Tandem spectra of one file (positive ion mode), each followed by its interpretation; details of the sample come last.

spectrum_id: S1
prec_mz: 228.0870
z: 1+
228.0870:50 "C10H14NO5+ precursor"
210.0764:32 "C10H12NO4+ loss of H2O"
182.0814:32 "C9H12NO3+ loss of CH2O2"
164.0707:100 "C9H10NO2+ loss of CH2O2 + H2O"
136.0757:97 "C8H10NO+ loss of C2H4O4"
122.0600:40 "C7H8NO+ loss of C3H6O4"
108.0807:35 "C7H10N+ loss of C3H4O5"
98.0600:97 "C5H8NO+ loss of C5H6O4"
97.0522:40
96.0443:15 "C5H6NO+ loss of C5H8O4"
85.0283:73 "C4H5O2+ loss of C6H9NO3"
84.0443:33 "C4H6NO+ loss of C6H8O4"
74.0235:31 "C2H4NO2+ loss of C8H10O3"
69.0334:24 "C4H5O+ loss of C6H9NO4"
$$$$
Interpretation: Composition C10H14NO5+; not identified further. Likely class: Carboxylic acids and derivatives. It comes off at 1.5 min.

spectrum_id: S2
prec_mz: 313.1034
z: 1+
267.0974:8 "C12H15N2O5+ loss of CH2O2"
184.0605:63 "C8H10NO4+ loss of C5H7NO3"
172.0606:5 "C7H10NO4+ loss of C6H7NO3"
156.0654:8 "C7H10NO3+ loss of C6H7NO4"
138.0549:100 "C7H8NO2+ loss of C6H9NO5"
126.0549:7 "C6H8NO2+ loss of C7H9NO5"
114.0549:10 "C5H8NO2+ loss of C8H9NO5"
110.0600:13 "C6H8NO+"
98.0600:3
96.0443:3
92.0494:3
84.0443:28 "C4H6NO+"
74.0235:4 "C2H4NO2+"
68.0494:4
$$$$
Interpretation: Composition C13H17N2O7+; not identified further. It comes off at 1.5 min.

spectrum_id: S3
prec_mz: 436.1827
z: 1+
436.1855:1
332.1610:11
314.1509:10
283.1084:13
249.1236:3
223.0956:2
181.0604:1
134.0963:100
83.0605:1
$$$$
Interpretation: No annotation. It comes off at 1.5 min.

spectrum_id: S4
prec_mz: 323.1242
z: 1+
323.1255:20 "C15H19N2O6+ precursor"
305.1143:35
277.1193:29
259.1081:23 "C14H15N2O3+ loss of CH2O2 + H2O"
194.0813:23 "C10H12NO3+ loss of C5H7NO3"
194.0450:73 "C9H8NO4+ loss of C6H11NO2"
176.0710:100 "C10H10NO2+ loss of C5H9NO4"
166.0503:7 "C8H8NO3+ loss of C7H11NO3"
148.0758:21 "C9H10NO+ loss of C6H9NO5"
134.0965:5 "C9H12N+ loss of C6H7NO6"
134.0597:7 "C8H8NO+ loss of C7H11NO5"
132.0808:13 "C9H10N+ loss of C6H9NO6"
130.0495:6 "C5H8NO3+ loss of C10H11NO3"
84.0442:10 "C4H6NO+"
$$$$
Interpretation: Composition C15H19N2O6+; not identified further. Likely class: Carboxylic acids and derivatives. It comes off at 1.6 min.

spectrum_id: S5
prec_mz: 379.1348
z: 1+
246.0970:24 "C10H16NO6+ loss of C4H7NO4"
220.0816:22 "C8H14NO6+ loss of C6H9NO4"
186.0759:16 "C8H12NO4+ loss of C6H11NO6"
174.0760:9 "C7H12NO4+"
160.0602:100 "C6H10NO4+"
158.0809:8 "C7H12NO3+"
156.0653:7 "C7H10NO3+"
142.0498:27 "C6H8NO3+"
132.0654:8 "C5H10NO3+"
130.0861:10 "C6H12NO2+"
114.0548:19 "C5H8NO2+"
100.0391:45 "C4H6NO2+"
72.0442:5 "C3H6NO+"
70.0649:4
$$$$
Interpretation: C14H23N2O10+; most likely C14H22N2O10 as [M+H]+. No structure assigned. Likely class: Carboxylic acids and derivatives. It comes off at 1.6 min.

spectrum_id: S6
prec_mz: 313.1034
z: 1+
267.0975:8 "C12H15N2O5+ loss of CH2O2"
227.1027:5 "C10H15N2O4+ loss of C3H2O3"
184.0605:62 "C8H10NO4+ loss of C5H7NO3"
183.1129:5 "C9H15N2O2+ loss of C4H2O5"
172.0605:5 "C7H10NO4+ loss of C6H7NO3"
156.0655:8 "C7H10NO3+ loss of C6H7NO4"
138.0549:100 "C7H8NO2+ loss of C6H9NO5"
126.0549:7 "C6H8NO2+ loss of C7H9NO5"
114.0549:10 "C5H8NO2+ loss of C8H9NO5"
110.0600:13 "C6H8NO+"
97.0759:14 "C5H9N2+"
87.0439:4 "C4H7O2+"
84.0443:27 "C4H6NO+"
74.0235:4 "C2H4NO2+"
$$$$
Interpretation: Composition C13H17N2O7+; not identified further. It comes off at 1.6 min.

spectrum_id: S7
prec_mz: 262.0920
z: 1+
180.0657:10 "C9H10NO3+ loss of CH6O4"
162.0760:4 "C6H12NO4+ loss of C4H4O3"
152.0705:6 "C8H10NO2+ loss of C2H6O5"
144.0655:60 "C6H10NO3+ loss of C4H6O4"
138.0549:20 "C7H8NO2+ loss of C3H8O5"
116.0704:24 "C5H10NO2+ loss of C5H6O5"
101.0231:21 "C4H5O3+ loss of C6H11NO4"
98.0598:100 "C5H8NO+ loss of C5H8O6"
84.0442:2
73.0281:6 "C3H5O2+ loss of C7H11NO5"
71.0489:2
70.0649:8 "C4H8N+ loss of C6H8O7"
56.0493:5 "C3H6N+"
55.0177:12 "C3H3O+"
$$$$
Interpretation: Composition C10H16NO7+; not identified further. It comes off at 1.6 min.

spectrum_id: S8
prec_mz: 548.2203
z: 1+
401.1680:15
373.1698:5 "C14H29O11+ loss of C7H5N5O"
302.0991:100 "C13H18O8+•"
274.1037:23 "C10H16N3O6+"
256.0930:8 "C10H14N3O5+"
247.1291:38 "C10H19N2O5+"
231.0614:94 "C8H11N2O6+"
203.0662:35 "C7H11N2O5+"
185.0555:25 "C7H9N2O4+"
148.0602:21 "C5H10NO4+"
143.1178:18 "C7H15N2O+"
130.0495:6 "C5H8NO3+"
88.0391:5 "C3H6NO2+"
72.0805:38 "C4H10N+"
$$$$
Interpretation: C21H34N5O12+; most likely C21H33N5O12 as [M+H]+. No structure assigned. Likely class: Polypeptides. It comes off at 1.6 min.
Candidates for C21H33N5O12 [M+H]+, with the chance of each: 0.16 CC(NC(=O)C(CC(=O)O)NC(=O)C(N)CC(=O)O)C(=O)NC(C(=O)NC(CCC(=O)O)C(=O)O)C(C)C (in silico); 0.84 not listed

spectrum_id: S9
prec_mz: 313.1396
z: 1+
313.1394:27 "C14H21N2O6+ precursor"
267.0973:8 "C12H15N2O5+ loss of C2H6O"
227.1026:18 "C10H15N2O4+ loss of C4H6O2"
184.0603:61 "C8H10NO4+ loss of C6H11NO2"
183.1128:17 "C9H15N2O2+ loss of C5H6O4"
156.0653:8 "C7H10NO3+ loss of C7H11NO3"
138.0548:100 "C7H8NO2+ loss of C7H13NO4"
126.0548:7 "C6H8NO2+ loss of C8H13NO4"
114.0548:10 "C5H8NO2+ loss of C9H13NO4"
110.0599:13 "C6H8NO+"
97.0759:52 "C5H9N2+"
87.0439:17 "C4H7O2+"
85.0282:9 "C4H5O2+"
84.0442:26 "C4H6NO+"
$$$$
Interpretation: Composition C14H21N2O6+; not identified further. It comes off at 1.6 min.

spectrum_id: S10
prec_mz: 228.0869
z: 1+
228.0871:9 "C10H14NO5+ precursor"
210.0758:9 "C10H12NO4+ loss of H2O"
182.0811:27 "C9H12NO3+ loss of CH2O2"
168.0655:13 "C8H10NO3+ loss of C2H4O2"
164.0706:26 "C9H10NO2+ loss of CH2O2 + H2O"
136.0756:100 "C8H10NO+ loss of C2H4O4"
122.0598:15 "C7H8NO+ loss of C3H6O4"
108.0806:45 "C7H10N+ loss of C3H4O5"
98.0598:33 "C5H8NO+ loss of C5H6O4"
97.0520:33
85.0281:24 "C4H5O2+ loss of C6H9NO3"
84.0442:33 "C4H6NO+ loss of C6H8O4"
81.0333:10 "C5H5O+ loss of C5H9NO4"
70.0648:13 "C4H8N+ loss of C6H6O5"
$$$$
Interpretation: Composition C10H14NO5+; not identified further. It comes off at 1.6 min.

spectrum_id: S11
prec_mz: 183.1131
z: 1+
183.1130:14 "C9H15N2O2+ precursor"
141.1022:11 "C7H13N2O+ loss of C2H2O"
140.1070:13 "C8H14NO+ loss of HNCO"
124.0755:100 "C7H10NO+ loss of C2H5NO"
123.0915:2
113.9636:6
98.0962:44 "C6H12N+ loss of C3H3NO2"
97.0759:2
96.0806:25 "C6H10N+ loss of C3H5NO2"
82.0649:5 "C5H8N+ loss of C4H7NO2"
81.0696:8 "C6H9+ loss of C3H6N2O2"
79.0540:6 "C6H7+ loss of C3H8N2O2"
72.9369:3
70.0649:3
$$$$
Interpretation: Composition C9H15N2O2+; not identified further. It comes off at 1.6 min.

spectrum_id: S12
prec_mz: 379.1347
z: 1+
246.0970:26 "C10H16NO6+ loss of C4H7NO4"
220.0816:23 "C8H14NO6+ loss of C6H9NO4"
186.0759:20 "C8H12NO4+ loss of C6H11NO6"
174.0761:12 "C7H12NO4+"
160.0601:100 "C6H10NO4+"
158.0809:9 "C7H12NO3+"
156.0653:8 "C7H10NO3+"
142.0497:26 "C6H8NO3+"
132.0654:7 "C5H10NO3+"
130.0861:11 "C6H12NO2+"
129.0783:5
114.0548:21 "C5H8NO2+"
100.0391:47 "C4H6NO2+"
72.0442:4 "C3H6NO+"
$$$$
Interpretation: C14H23N2O10+; most likely C14H22N2O10 as [M+H]+. No structure assigned. It comes off at 1.6 min.

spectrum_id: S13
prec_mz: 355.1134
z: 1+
309.1089:12 "C14H17N2O6+ loss of CH2O2"
226.1186:8
225.0873:11 "C10H13N2O4+ loss of C5H6O4"
208.0605:22 "C10H10NO4+ loss of C5H9NO4"
180.1134:9
180.0656:51 "C9H10NO3+ loss of C6H9NO5"
162.0548:60 "C9H8NO2+ loss of C6H11NO6"
137.0708:11 "C7H9N2O+"
135.0437:6 "C8H7O2+"
134.0598:100 "C8H8NO+"
130.0497:8 "C5H8NO3+"
125.0706:9 "C6H9N2O+"
96.0441:20 "C5H6NO+"
84.0441:10 "C4H6NO+"
$$$$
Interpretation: Tentative composition C15H19N2O8+. It comes off at 1.7 min.

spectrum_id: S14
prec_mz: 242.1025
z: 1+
242.1030:19 "C11H16NO5+ precursor"
196.0970:28 "C10H14NO3+ loss of CH2O2"
178.0864:25 "C10H12NO2+ loss of CH2O2 + H2O"
150.0913:100 "C9H12NO+ loss of C2H4O4"
122.0963:42 "C8H12N+ loss of C3H4O5"
112.0755:25 "C6H10NO+ loss of C5H6O4"
111.0677:41
110.0599:12 "C6H8NO+ loss of C5H8O4"
99.0550:12
95.0489:21 "C6H7O+ loss of C5H9NO4"
85.0281:18 "C4H5O2+ loss of C7H11NO3"
84.0805:14 "C5H10N+ loss of C6H6O5"
84.0441:40 "C4H6NO+ loss of C7H10O4"
67.0540:14 "C5H7+ loss of C6H9NO5"
$$$$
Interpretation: Composition C11H16NO5+; not identified further. Likely class: Carboxylic acids and derivatives. It comes off at 1.7 min.

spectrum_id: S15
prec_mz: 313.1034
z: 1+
227.1026:29 "C10H15N2O4+ loss of C3H2O3"
196.0965:9 "C10H14NO3+ loss of C3H3NO4"
184.0604:64 "C8H10NO4+ loss of C5H7NO3"
183.1129:28 "C9H15N2O2+ loss of C4H2O5"
172.0606:8 "C7H10NO4+ loss of C6H7NO3"
156.0653:9 "C7H10NO3+ loss of C6H7NO4"
138.0549:100 "C7H8NO2+ loss of C6H9NO5"
126.0547:9 "C6H8NO2+ loss of C7H9NO5"
114.0548:13 "C5H8NO2+ loss of C8H9NO5"
110.0599:14 "C6H8NO+"
97.0759:93 "C5H9N2+"
87.0439:29 "C4H7O2+"
85.0282:18 "C4H5O2+"
84.0442:33 "C4H6NO+"
$$$$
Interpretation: Tentative composition C13H17N2O7+. It comes off at 1.7 min.

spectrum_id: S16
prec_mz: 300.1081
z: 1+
300.1083:26 "C13H18NO7+ precursor"
254.1029:18 "C12H16NO5+ loss of CH2O2"
240.0870:100 "C11H14NO5+ loss of C2H4O2"
208.0970:42 "C11H14NO3+ loss of C2H4O4"
190.0864:20 "C11H12NO2+ loss of C2H6O5"
170.0815:24 "C8H12NO3+ loss of C5H6O4"
152.0705:19 "C8H10NO2+ loss of C5H8O5"
130.0497:24 "C5H8NO3+ loss of C8H10O4"
125.0595:19 "C7H9O2+ loss of C6H9NO5"
124.0755:27 "C7H10NO+ loss of C6H8O6"
110.0598:77 "C6H8NO+ loss of C7H10O6"
85.0281:65 "C4H5O2+"
84.0442:43 "C4H6NO+"
72.0805:18 "C4H10N+"
$$$$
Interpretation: C13H18NO7+; most likely C13H17NO7 as [M+H]+. No structure assigned. It comes off at 1.7 min.

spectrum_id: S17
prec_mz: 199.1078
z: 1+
181.0973:24 "C9H13N2O2+ loss of H2O"
163.0866:54 "C9H11N2O+ loss of 2 H2O"
145.0760:16 "C9H9N2+ loss of 3 H2O"
135.0916:69 "C8H11N2+ loss of CH2O2 + H2O"
133.0760:20 "C8H9N2+ loss of CH6O3"
125.0708:36 "C6H9N2O+ loss of C3H6O2"
121.0759:100 "C7H9N2+ loss of C2H6O3"
109.0759:38 "C6H9N2+ loss of C3H6O3"
80.0494:10 "C5H6N+ loss of C4H9NO3"
74.0962:44 "C4H12N+ loss of C5H3NO3"
72.0806:48 "C4H10N+ loss of C5H5NO3"
70.0649:28 "C4H8N+ loss of C5H7NO3"
61.0282:12 "C2H5O2+ loss of C7H10N2O"
55.0541:17 "C4H7+ loss of C5H8N2O3"
$$$$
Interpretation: Composition C9H15N2O3+; not identified further. It comes off at 1.7 min.

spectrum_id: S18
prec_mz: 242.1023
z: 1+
242.1027:20 "C11H16NO5+ precursor"
196.0970:26 "C10H14NO3+ loss of CH2O2"
178.0865:21 "C10H12NO2+ loss of CH2O2 + H2O"
168.1020:10 "C9H14NO2+ loss of C2H2O3"
150.0913:100 "C9H12NO+ loss of C2H4O4"
136.0757:12 "C8H10NO+ loss of C3H6O4"
122.0962:38 "C8H12N+ loss of C3H4O5"
112.0755:25 "C6H10NO+ loss of C5H6O4"
111.0677:41
110.0598:10 "C6H8NO+ loss of C5H8O4"
95.0489:21 "C6H7O+ loss of C5H9NO4"
85.0281:19 "C4H5O2+ loss of C7H11NO3"
84.0441:35 "C4H6NO+ loss of C7H10O4"
67.0539:13 "C5H7+ loss of C6H9NO5"
$$$$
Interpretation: Composition C11H16NO5+; not identified further. It comes off at 1.7 min.

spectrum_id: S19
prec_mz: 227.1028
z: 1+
209.0920:8 "C10H13N2O3+ loss of H2O"
183.0766:7 "C8H11N2O3+ loss of C2H4O"
181.0966:4 "C9H13N2O2+ loss of CH2O2"
139.0865:20 "C7H11N2O+ loss of C3H4O3"
116.0704:27 "C5H10NO2+ loss of C5H5NO2"
114.0548:9 "C5H8NO2+ loss of C5H7NO2"
110.0597:5 "C6H8NO+ loss of C4H7NO3"
86.0962:42 "C5H12N+ loss of C5H3NO4"
86.0598:24 "C4H8NO+ loss of C6H7NO3"
84.0805:3
84.0442:63 "C4H6NO+ loss of C6H9NO3"
81.0333:38 "C5H5O+ loss of C5H10N2O3"
70.0648:100 "C4H8N+ loss of C6H7NO4"
68.0492:16 "C4H6N+ loss of C6H9NO4"
$$$$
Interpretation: Composition C10H15N2O4+; not identified further. It comes off at 1.7 min.

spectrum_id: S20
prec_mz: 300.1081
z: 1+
300.1091:25 "C13H18NO7+ precursor"
282.0984:22
254.1029:19 "C12H16NO5+ loss of CH2O2"
240.0872:100 "C11H14NO5+ loss of C2H4O2"
236.0918:21 "C12H14NO4+ loss of CH2O2 + H2O"
208.0970:39 "C11H14NO3+ loss of C2H4O4"
190.0862:31 "C11H12NO2+ loss of C2H6O5"
152.0705:28 "C8H10NO2+ loss of C5H8O5"
130.0502:20 "C5H8NO3+ loss of C8H10O4"
124.0758:20 "C7H10NO+ loss of C6H8O6"
110.0599:71 "C6H8NO+ loss of C7H10O6"
107.0489:19 "C7H7O+ loss of C6H11NO6"
85.0282:71 "C4H5O2+"
84.0442:56 "C4H6NO+"
$$$$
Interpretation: C13H18NO7+; most likely C13H17NO7 as [M+H]+. No structure assigned. It comes off at 1.7 min.

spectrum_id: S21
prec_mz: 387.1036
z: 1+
387.1027:20 "C15H19N2O10+ precursor"
297.1092:9
271.0930:10 "C11H15N2O6+ loss of C4H4O4"
270.0847:100 "C11H14N2O6+•"
227.1026:40 "C10H15N2O4+ loss of C5H4O6"
226.0952:18 "C10H14N2O4+•"
225.0869:40 "C10H13N2O4+ loss of C5H6O6"
182.1048:19 "C9H14N2O2+•"
181.0972:14 "C9H13N2O2+"
164.0942:13 "C9H12N2O+•"
153.0655:48 "C7H9N2O2+"
110.0836:10
84.0441:16 "C4H6NO+"
70.0648:17 "C4H8N+"
$$$$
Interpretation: Level 4: C15H18N2O10 | [M+H]+. It comes off at 1.8 min.

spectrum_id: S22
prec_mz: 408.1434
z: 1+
390.1353:13
259.0931:12
241.0826:26
216.0691:22 "C9H14NO3S+ loss of C6H12N2O5"
168.0655:30 "C8H10NO3+"
150.0583:99 "C5H12NO2S+"
148.0603:21 "C5H10NO4+"
133.0316:58 "C5H9O2S+"
130.0497:47 "C5H8NO3+"
122.0599:21 "C7H8NO+"
110.0710:8 "C5H8N3+"
104.0526:43 "C4H10NS+"
102.0547:10 "C4H8NO2+"
84.0441:100 "C4H6NO+"
$$$$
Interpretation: C15H26N3O8S+; most likely C15H25N3O8S as [M+H]+. No structure assigned. It comes off at 1.8 min.
Candidates for C15H25N3O8S [M+H]+, with the chance of each: 0.23 gamma-Glutamyl-gamma-glutamyl-methionine, CSCCC(NC(=O)CCC(NC(=O)CCC(N)C(=O)O)C(=O)O)C(=O)O; 0.03 CSCCC(NC(=O)CCC(N)C(=O)NC(CCC(=O)O)C(=O)O)C(=O)O (in silico); 0.74 not listed

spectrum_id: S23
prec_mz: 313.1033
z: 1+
267.0975:8 "C12H15N2O5+ loss of CH2O2"
184.0605:58 "C8H10NO4+ loss of C5H7NO3"
183.1129:9 "C9H15N2O2+ loss of C4H2O5"
172.0606:4 "C7H10NO4+ loss of C6H7NO3"
156.0655:8 "C7H10NO3+ loss of C6H7NO4"
138.0549:100 "C7H8NO2+ loss of C6H9NO5"
126.0549:7 "C6H8NO2+ loss of C7H9NO5"
114.0549:10 "C5H8NO2+ loss of C8H9NO5"
110.0600:13 "C6H8NO+"
98.0599:3
96.0443:4 "C5H6NO+"
84.0443:27 "C4H6NO+"
74.0235:4 "C2H4NO2+"
68.0494:4
$$$$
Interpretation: Composition C13H17N2O7+; not identified further. It comes off at 1.8 min.

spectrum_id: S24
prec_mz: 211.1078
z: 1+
211.1079:17 "C10H15N2O3+ precursor"
183.0767:9 "C8H11N2O3+ loss of C2H4"
165.1021:61 "C9H13N2O+ loss of CH2O2"
165.0663:6 "C8H9N2O2+ loss of C2H6O"
151.0865:14 "C8H11N2O+ loss of C2H4O2"
138.1280:4
137.0706:6 "C7H9N2O+ loss of C3H6O2"
114.0548:5 "C5H8NO2+ loss of C5H7NO"
98.0598:19 "C5H8NO+ loss of C5H7NO2"
86.0961:22 "C5H12N+ loss of C5H3NO3"
86.0596:5 "C4H8NO+ loss of C6H7NO2"
84.0440:8 "C4H6NO+ loss of C6H9NO2"
70.0648:100 "C4H8N+ loss of C6H7NO3"
56.0492:4 "C3H6N+ loss of C7H9NO3"
$$$$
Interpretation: Composition C10H15N2O3+; not identified further. It comes off at 1.8 min.

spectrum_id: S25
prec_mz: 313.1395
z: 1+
267.0975:8 "C12H15N2O5+ loss of C2H6O"
184.0604:61 "C8H10NO4+ loss of C6H11NO2"
183.1129:4
172.0605:5 "C7H10NO4+ loss of C7H11NO2"
156.0654:7 "C7H10NO3+ loss of C7H11NO3"
138.0549:100 "C7H8NO2+ loss of C7H13NO4"
126.0548:7 "C6H8NO2+ loss of C8H13NO4"
114.0549:10 "C5H8NO2+ loss of C9H13NO4"
110.0600:14 "C6H8NO+"
96.0443:4
92.0494:3
84.0443:27 "C4H6NO+"
74.0235:5 "C2H4NO2+"
68.0493:4
$$$$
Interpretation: Composition C14H21N2O6+; not identified further. It comes off at 1.8 min.

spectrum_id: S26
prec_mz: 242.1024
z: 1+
242.1025:20 "C11H16NO5+ precursor"
196.0968:26 "C10H14NO3+ loss of CH2O2"
178.0864:22 "C10H12NO2+ loss of CH2O2 + H2O"
168.1021:9 "C9H14NO2+ loss of C2H2O3"
150.0914:100 "C9H12NO+ loss of C2H4O4"
136.0758:12 "C8H10NO+ loss of C3H6O4"
122.0964:39 "C8H12N+ loss of C3H4O5"
112.0757:25 "C6H10NO+ loss of C5H6O4"
111.0678:42
110.0600:11 "C6H8NO+ loss of C5H8O4"
95.0491:21 "C6H7O+ loss of C5H9NO4"
85.0283:17 "C4H5O2+ loss of C7H11NO3"
84.0443:31 "C4H6NO+ loss of C7H10O4"
67.0542:15 "C5H7+ loss of C6H9NO5"
$$$$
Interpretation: Composition C11H16NO5+; not identified further. It comes off at 1.8 min.

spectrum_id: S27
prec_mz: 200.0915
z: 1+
200.0918:4 "C9H14NO4+ precursor"
154.0862:100 "C8H12NO2+ loss of CH2O2"
136.0757:3
130.0498:6 "C5H8NO3+ loss of C4H6O"
126.0912:74 "C7H12NO+ loss of C2H2O3"
108.0805:11 "C7H10N+ loss of C2H4O4"
108.0442:4 "C6H6NO+ loss of C3H8O3"
84.0805:4
84.0441:43 "C4H6NO+ loss of C5H8O3"
71.0488:4
70.0648:6 "C4H8N+ loss of C5H6O4"
68.0492:3
56.0493:5 "C3H6N+ loss of C6H8O4"
53.0384:4
$$$$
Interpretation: Composition C9H14NO4+; not identified further. It comes off at 1.9 min.

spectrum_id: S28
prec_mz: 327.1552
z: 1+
327.1550:100 "C15H23N2O6+ precursor"
227.1023:31 "C10H15N2O4+ loss of C5H8O2"
197.1279:72 "C10H17N2O2+ loss of C5H6O4"
168.0758:7
164.0171:6
156.0650:16 "C7H10NO3+ loss of C8H13NO3"
124.0864:15
122.0709:14
97.0756:93 "C5H9N2+"
86.0960:10 "C5H12N+"
85.0281:29 "C4H5O2+"
84.0803:21 "C5H10N+"
84.0439:10 "C4H6NO+"
70.0647:13 "C4H8N+"
$$$$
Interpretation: Tentative composition C15H23N2O6+. It comes off at 1.9 min.

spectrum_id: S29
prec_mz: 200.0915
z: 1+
200.0920:3 "C9H14NO4+ precursor"
154.0862:100 "C8H12NO2+ loss of CH2O2"
136.0757:3
130.0498:6 "C5H8NO3+ loss of C4H6O"
126.0912:75 "C7H12NO+ loss of C2H2O3"
108.0806:10 "C7H10N+ loss of C2H4O4"
84.0441:46 "C4H6NO+ loss of C5H8O3"
82.0523:4
81.0332:4 "C5H5O+ loss of C4H9NO3"
71.0489:4
70.0648:5 "C4H8N+ loss of C5H6O4"
68.0492:3
56.0493:4 "C3H6N+ loss of C6H8O4"
53.0384:4 "C4H5+ loss of C5H9NO4"
$$$$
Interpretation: Composition C9H14NO4+; not identified further. It comes off at 1.9 min.

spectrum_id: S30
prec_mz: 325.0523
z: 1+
239.1394:3
221.1291:3
177.9994:6 "C5H8NO2S2+ loss of C5H9NO4"
164.0375:16 "C5H10NO3S+ loss of C5H7NO3S"
162.0219:100 "C5H8NO3S+ loss of C5H9NO3S"
153.9988:3
146.0270:8 "C5H8NO2S+ loss of C5H9NO4S"
122.0268:24 "C3H8NO2S+"
120.9952:12 "C3H5O3S+"
120.0112:7 "C3H6NO2S+"
116.0162:17 "C4H6NOS+"
87.0437:7 "C4H7O2+"
76.0212:4
74.0056:12 "C2H4NS+"
$$$$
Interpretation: C10H17N2O6S2+; most likely C10H16N2O6S2 as [M+H]+. No structure assigned. It comes off at 2.0 min.
Candidates for C10H16N2O6S2 [M+H]+, with the chance of each: 0.15 N,N'-Diacetyl-L-cystine, CC(=O)NC(CSSCC(NC(C)=O)C(=O)O)C(=O)O; 0.85 not listed

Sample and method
Species: Amycolatopsis japonicum
Acquired on: Orbitrap ID-X
Preparation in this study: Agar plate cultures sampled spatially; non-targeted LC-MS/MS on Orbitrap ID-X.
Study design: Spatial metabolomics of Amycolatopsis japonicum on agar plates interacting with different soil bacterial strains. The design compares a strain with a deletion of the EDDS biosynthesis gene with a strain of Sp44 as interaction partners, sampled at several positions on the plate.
This injection: setting: agar plate
Project: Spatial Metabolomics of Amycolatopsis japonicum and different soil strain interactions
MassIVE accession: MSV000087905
